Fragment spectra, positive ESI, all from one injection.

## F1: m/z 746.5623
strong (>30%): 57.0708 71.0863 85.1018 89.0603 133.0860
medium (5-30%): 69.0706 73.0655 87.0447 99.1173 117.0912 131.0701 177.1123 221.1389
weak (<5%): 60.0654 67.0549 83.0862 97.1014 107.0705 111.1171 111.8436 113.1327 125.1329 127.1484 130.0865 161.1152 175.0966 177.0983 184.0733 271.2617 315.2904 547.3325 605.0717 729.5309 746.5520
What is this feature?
Likely formula C37H76O13 ([M+NH4]+, ion C37H80NO13+). Class: Organooxygen compounds. Collision energy 27.5.
Structure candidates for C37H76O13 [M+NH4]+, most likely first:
- CCCCCCCCCCCCCOCCOCCOCCOCCOCCOCCOCCOCCOCCOCCOCCOCCO (0.30)
- CC(C)CCCCCCCCCCOCCOCCOCCOCCOCCOCCOCCOCCOCCOCCOCCOCCO (0.06)
- other (0.64)
Annotated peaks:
- 57.0708 = C4H9+
- 69.0706 = C5H9+
- 71.0863 = C5H11+
- 73.0655 = C4H9O+
- 85.1018 = C6H13+
- 87.0447 = C4H7O2+
- 89.0603 = C4H9O2+
- 99.1173 = C7H15+
- 107.0705 = C4H11O3+
- 111.1171 = C8H15+
- 113.1327 = C8H17+
- 117.0912 = C6H13O2+
- 127.1484 = C9H19+
- 131.0701 = C6H11O3+
- 133.0860 = C6H13O3+
- 177.1123 = C8H17O4+
- 221.1389 = C10H21O5+
- 315.2904 = C19H39O3+

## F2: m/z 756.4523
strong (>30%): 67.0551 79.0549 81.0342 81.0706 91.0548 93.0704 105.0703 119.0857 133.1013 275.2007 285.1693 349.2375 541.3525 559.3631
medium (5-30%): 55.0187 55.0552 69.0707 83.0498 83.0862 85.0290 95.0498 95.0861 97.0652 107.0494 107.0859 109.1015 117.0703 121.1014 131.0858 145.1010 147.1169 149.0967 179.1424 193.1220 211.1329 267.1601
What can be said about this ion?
Likely formula C39H62O13 ([M+NH4]+, ion C39H66NO13+). Collision energy 27.5.
Annotated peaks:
- 55.0187 = C3H3O+
- 55.0552 = C4H7+
- 67.0551 = C5H7+
- 69.0707 = C5H9+
- 79.0549 = C6H7+
- 81.0342 = C5H5O+
- 81.0706 = C6H9+
- 83.0498 = C5H7O+
- 83.0862 = C6H11+
- 85.0290 = C4H5O2+
- 91.0548 = C7H7+
- 93.0704 = C7H9+
- 95.0498 = C6H7O+
- 95.0861 = C7H11+
- 97.0652 = C6H9O+
- 105.0703 = C8H9+
- 107.0494 = C7H7O+
- 107.0859 = C8H11+
- 109.1015 = C8H13+
- 117.0703 = C9H9+
- 119.0857 = C9H11+
- 121.1014 = C9H13+
- 131.0858 = C10H11+
- 133.1013 = C10H13+
- 145.1010 = C11H13+
- 147.1169 = C11H15+
- 149.0967 = C10H13O+
- 179.1424 = C12H19O+
- 193.1220 = C12H17O2+
- 211.1329 = C12H19O3+
- 267.1601 = C15H23O4+
- 275.2007 = C18H27O2+
- 285.1693 = C15H25O5+
- 349.2375 = C21H33O4+
- 559.3631 = C33H51O7+ (C6H15NO6 lost)

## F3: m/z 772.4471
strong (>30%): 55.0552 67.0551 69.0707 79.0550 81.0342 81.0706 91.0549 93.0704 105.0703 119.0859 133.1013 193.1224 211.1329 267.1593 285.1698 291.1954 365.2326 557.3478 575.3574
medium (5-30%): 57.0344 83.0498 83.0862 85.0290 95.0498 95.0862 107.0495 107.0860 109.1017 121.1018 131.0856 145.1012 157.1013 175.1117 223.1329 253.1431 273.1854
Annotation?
Likely formula C39H62O14 ([M+NH4]+, ion C39H66NO14+). Collision energy 27.5.
Annotated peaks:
- 55.0552 = C4H7+
- 57.0344 = C3H5O+
- 67.0551 = C5H7+
- 69.0707 = C5H9+
- 79.0550 = C6H7+
- 81.0342 = C5H5O+
- 81.0706 = C6H9+
- 83.0498 = C5H7O+
- 83.0862 = C6H11+
- 85.0290 = C4H5O2+
- 91.0549 = C7H7+
- 93.0704 = C7H9+
- 95.0498 = C6H7O+
- 95.0862 = C7H11+
- 105.0703 = C8H9+
- 107.0495 = C7H7O+
- 107.0860 = C8H11+
- 109.1017 = C8H13+
- 119.0859 = C9H11+
- 121.1018 = C9H13+
- 131.0856 = C10H11+
- 133.1013 = C10H13+
- 145.1012 = C11H13+
- 157.1013 = C12H13+
- 175.1117 = C12H15O+
- 193.1224 = C12H17O2+
- 211.1329 = C12H19O3+
- 223.1329 = C13H19O3+
- 253.1431 = C14H21O4+
- 267.1593 = C15H23O4+
- 273.1854 = C18H25O2+
- 285.1698 = C15H25O5+
- 291.1954 = C18H27O3+
- 365.2326 = C21H33O5+
- 575.3574 = C33H51O8+ (C6H15NO6 lost)

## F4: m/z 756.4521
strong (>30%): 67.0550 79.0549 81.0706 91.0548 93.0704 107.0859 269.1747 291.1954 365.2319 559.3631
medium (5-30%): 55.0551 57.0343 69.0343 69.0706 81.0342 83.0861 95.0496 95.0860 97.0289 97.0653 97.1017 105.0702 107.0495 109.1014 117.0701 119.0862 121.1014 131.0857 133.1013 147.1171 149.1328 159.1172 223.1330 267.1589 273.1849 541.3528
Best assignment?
Likely formula C39H62O13 ([M+NH4]+, ion C39H66NO13+). Collision energy 27.5.
Annotated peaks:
- 55.0551 = C4H7+
- 57.0343 = C3H5O+
- 67.0550 = C5H7+
- 69.0343 = C4H5O+
- 69.0706 = C5H9+
- 79.0549 = C6H7+
- 81.0342 = C5H5O+
- 81.0706 = C6H9+
- 83.0861 = C6H11+
- 91.0548 = C7H7+
- 93.0704 = C7H9+
- 95.0496 = C6H7O+
- 95.0860 = C7H11+
- 97.0289 = C5H5O2+
- 97.0653 = C6H9O+
- 97.1017 = C7H13+
- 105.0702 = C8H9+
- 107.0495 = C7H7O+
- 107.0859 = C8H11+
- 109.1014 = C8H13+
- 117.0701 = C9H9+
- 119.0862 = C9H11+
- 121.1014 = C9H13+
- 131.0857 = C10H11+
- 133.1013 = C10H13+
- 147.1171 = C11H15+
- 149.1328 = C11H17+
- 159.1172 = C12H15+
- 223.1330 = C13H19O3+
- 267.1589 = C15H23O4+
- 269.1747 = C15H25O4+
- 273.1849 = C18H25O2+
- 291.1954 = C18H27O3+
- 365.2319 = C21H33O5+
- 559.3631 = C33H51O7+ (C6H15NO6 lost)

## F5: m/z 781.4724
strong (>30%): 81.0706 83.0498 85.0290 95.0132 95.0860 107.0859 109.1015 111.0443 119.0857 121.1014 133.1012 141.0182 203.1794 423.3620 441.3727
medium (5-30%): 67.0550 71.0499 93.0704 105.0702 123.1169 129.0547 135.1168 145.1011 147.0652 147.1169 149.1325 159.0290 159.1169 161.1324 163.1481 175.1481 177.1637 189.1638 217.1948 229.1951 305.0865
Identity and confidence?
Likely formula C42H68O13 ([M+H]+, ion C42H69O13+). Collision energy 27.5.
Annotated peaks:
- 67.0550 = C5H7+
- 71.0499 = C4H7O+
- 81.0706 = C6H9+
- 83.0498 = C5H7O+
- 85.0290 = C4H5O2+
- 93.0704 = C7H9+
- 95.0132 = C5H3O2+
- 95.0860 = C7H11+
- 105.0702 = C8H9+
- 107.0859 = C8H11+
- 109.1015 = C8H13+
- 111.0443 = C6H7O2+
- 119.0857 = C9H11+
- 121.1014 = C9H13+
- 123.1169 = C9H15+
- 129.0547 = C6H9O3+
- 133.1012 = C10H13+
- 135.1168 = C10H15+
- 141.0182 = C6H5O4+
- 145.1011 = C11H13+
- 147.0652 = C6H11O4+
- 147.1169 = C11H15+
- 149.1325 = C11H17+
- 159.0290 = C6H7O5+
- 159.1169 = C12H15+
- 161.1324 = C12H17+
- 163.1481 = C12H19+
- 175.1481 = C13H19+
- 177.1637 = C13H21+
- 189.1638 = C14H21+
- 203.1794 = C15H23+
- 217.1948 = C16H25+
- 229.1951 = C17H25+
- 305.0865 = C12H17O9+
- 423.3620 = C30H47O+
- 441.3727 = C30H49O2+

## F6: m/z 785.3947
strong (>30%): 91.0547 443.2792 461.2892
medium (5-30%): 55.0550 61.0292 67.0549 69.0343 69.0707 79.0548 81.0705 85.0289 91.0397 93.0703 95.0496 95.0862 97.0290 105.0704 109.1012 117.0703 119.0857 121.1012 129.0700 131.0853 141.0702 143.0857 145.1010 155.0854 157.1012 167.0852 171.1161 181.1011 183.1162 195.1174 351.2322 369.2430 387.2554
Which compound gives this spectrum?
The ion is C39H61O16+. Collision energy 27.5.
Annotated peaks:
- 55.0550 = C4H7+
- 61.0292 = C2H5O2+
- 67.0549 = C5H7+
- 69.0343 = C4H5O+
- 69.0707 = C5H9+
- 79.0548 = C6H7+
- 81.0705 = C6H9+
- 85.0289 = C4H5O2+
- 91.0397 = C3H7O3+
- 91.0547 = C7H7+
- 93.0703 = C7H9+
- 95.0496 = C6H7O+
- 95.0862 = C7H11+
- 97.0290 = C5H5O2+
- 105.0704 = C8H9+
- 109.1012 = C8H13+
- 117.0703 = C9H9+
- 119.0857 = C9H11+
- 121.1012 = C9H13+
- 129.0700 = C10H9+
- 131.0853 = C10H11+
- 141.0702 = C11H9+
- 143.0857 = C11H11+
- 145.1010 = C11H13+
- 155.0854 = C12H11+
- 157.1012 = C12H13+
- 167.0852 = C13H11+
- 171.1161 = C13H15+
- 181.1011 = C14H13+
- 183.1162 = C14H15+
- 195.1174 = C15H15+
- 351.2322 = C24H31O2+
- 369.2430 = C24H33O3+
- 443.2792 = C27H39O5+
- 461.2892 = C27H41O6+

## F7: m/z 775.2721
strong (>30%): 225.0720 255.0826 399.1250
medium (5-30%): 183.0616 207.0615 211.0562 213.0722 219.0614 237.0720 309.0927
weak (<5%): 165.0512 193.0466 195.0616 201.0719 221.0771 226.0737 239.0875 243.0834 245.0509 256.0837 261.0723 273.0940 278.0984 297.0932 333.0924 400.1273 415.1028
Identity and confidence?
Unknown. Collision energy 27.5.

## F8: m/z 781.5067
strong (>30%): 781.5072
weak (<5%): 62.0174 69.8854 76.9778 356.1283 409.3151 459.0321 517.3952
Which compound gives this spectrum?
Unassigned. Collision energy 27.5.

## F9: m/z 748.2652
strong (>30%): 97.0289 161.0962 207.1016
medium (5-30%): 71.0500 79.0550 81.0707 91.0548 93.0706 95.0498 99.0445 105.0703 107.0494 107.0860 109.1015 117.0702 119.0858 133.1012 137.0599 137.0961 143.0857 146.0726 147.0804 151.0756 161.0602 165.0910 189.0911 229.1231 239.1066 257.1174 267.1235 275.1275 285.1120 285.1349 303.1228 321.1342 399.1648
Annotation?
Tentative composition C32H46NO19+. Collision energy 27.5.
Annotated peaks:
- 71.0500 = C4H7O+
- 79.0550 = C6H7+
- 81.0707 = C6H9+
- 91.0548 = C7H7+
- 93.0706 = C7H9+
- 95.0498 = C6H7O+
- 97.0289 = C5H5O2+
- 99.0445 = C5H7O2+
- 105.0703 = C8H9+
- 107.0494 = C7H7O+
- 107.0860 = C8H11+
- 109.1015 = C8H13+
- 117.0702 = C9H9+
- 119.0858 = C9H11+
- 133.1012 = C10H13+
- 137.0599 = C8H9O2+
- 137.0961 = C9H13O+
- 143.0857 = C11H11+
- 147.0804 = C10H11O+
- 151.0756 = C9H11O2+
- 161.0602 = C10H9O2+
- 161.0962 = C11H13O+
- 165.0910 = C10H13O2+
- 189.0911 = C12H13O2+
- 207.1016 = C12H15O3+
- 229.1231 = C15H17O2+
- 239.1066 = C16H15O2+
- 257.1174 = C16H17O3+
- 267.1235 = C14H19O5+
- 275.1275 = C16H19O4+
- 285.1120 = C17H17O4+
- 303.1228 = C17H19O5+
- 321.1342 = C17H21O6+
- 399.1648 = C19H27O9+

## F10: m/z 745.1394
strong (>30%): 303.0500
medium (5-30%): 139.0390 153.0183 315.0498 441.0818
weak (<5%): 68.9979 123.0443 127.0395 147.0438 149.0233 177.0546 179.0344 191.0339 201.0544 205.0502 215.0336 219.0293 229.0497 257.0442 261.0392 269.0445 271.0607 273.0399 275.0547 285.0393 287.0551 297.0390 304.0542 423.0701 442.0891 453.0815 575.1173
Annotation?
Likely formula C37H28O17 ([M+H]+, ion C37H29O17+). Collision energy 27.5.
Structure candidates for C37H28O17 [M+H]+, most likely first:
- O=C(OC1Cc2c(O)cc3c(c2OC1c1ccc(O)c(O)c1)C1c2c(O)cc(O)cc2OC(c2cc(O)c(O)c(O)c2)(O3)C1O)c1cc(O)c(O)c(O)c1 (0.35)
- other (0.65)
Annotated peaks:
- 123.0443 = C7H7O2+
- 139.0390 = C7H7O3+
- 153.0183 = C7H5O4+
- 303.0500 = C15H11O7+
- 315.0498 = C16H11O7+
- 441.0818 = C22H17O10+

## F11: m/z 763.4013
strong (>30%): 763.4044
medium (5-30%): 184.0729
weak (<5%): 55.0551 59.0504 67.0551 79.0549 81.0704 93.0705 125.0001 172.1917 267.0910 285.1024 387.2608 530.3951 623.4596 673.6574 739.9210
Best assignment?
No confident match or formula. Collision energy 27.5.

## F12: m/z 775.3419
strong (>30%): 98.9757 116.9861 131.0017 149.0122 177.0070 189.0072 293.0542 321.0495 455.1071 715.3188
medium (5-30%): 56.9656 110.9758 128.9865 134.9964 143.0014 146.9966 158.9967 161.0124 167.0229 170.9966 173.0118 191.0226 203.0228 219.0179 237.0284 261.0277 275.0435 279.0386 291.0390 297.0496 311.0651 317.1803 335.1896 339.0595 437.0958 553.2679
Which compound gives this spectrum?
Unassigned. Collision energy 27.5.

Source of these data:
Study organism: Indigofera bungeana
MS platform: Q Exactive
Project: Reference metabolome of Indigofera bungeana, several tissues, redundant spectra removed
